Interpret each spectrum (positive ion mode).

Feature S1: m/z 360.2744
[85.0281,27] [C4H5O2+]
[103.0402,1]
[144.1021,3] [C7H14NO2+]
[145.0497,6] [C6H9O4+]
[163.1481,1] [C12H19+]
[171.1178,1]
[181.1569,2]
[283.1902,5] [C16H27O4+ loss of C3H11NO]
[301.2016,1] [C16H29O5+ loss of C3H9N]
[341.2478,7]
[342.2534,1]
[360.2735,100] [C19H38NO5+ (precursor)]
Annotation: acylcarnitine; CAR 12:0;O; C19H37NO5; [M+H]+. The places of the oxygens and of any double bond are not determined. It comes off at 6.4 min.

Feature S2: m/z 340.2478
[81.0696,2] [C6H9+]
[85.0279,24] [C4H5O2+]
[135.1168,1] [C10H15+]
[137.1329,2] [C10H17+]
[144.1034,1]
[162.1347,1]
[179.1470,2]
[184.0776,1]
[240.0923,2]
[255.1140,2]
[281.1766,4]
[282.1829,2]
[330.6708,1]
[340.2477,100] [C19H34NO4+ (precursor)]
Annotation: acylcarnitine; CAR 12:2; C19H33NO4; [M+H]+. Double-bond position and branching are not determined. It comes off at 6.5 min.

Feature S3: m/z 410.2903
[79.0557,3]
[81.0697,2] [C6H9+]
[85.0288,16] [C4H5O2+]
[110.1043,2]
[121.0996,5]
[140.0098,2] [C6H4O4+•]
[144.1010,5]
[145.0456,4]
[147.1118,4]
[205.1716,2]
[327.0199,2]
[407.6883,3]
[408.2746,3]
[410.2897,100] [C23H40NO5+ (precursor)]
Annotation: CAR 16:3;O, C23H39NO5, [M+H]+; acylcarnitine by its class-specific fragments. Only the carbons, unsaturation and extra oxygens of the chain are known. It comes off at 6.8 min.

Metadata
Mass spectrometer: maXis
Study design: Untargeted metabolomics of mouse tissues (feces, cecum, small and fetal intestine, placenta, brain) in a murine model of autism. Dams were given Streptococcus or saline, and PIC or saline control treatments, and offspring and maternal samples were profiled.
Run type: pooled QC
Dataset: CalTech murine model autism study
Repository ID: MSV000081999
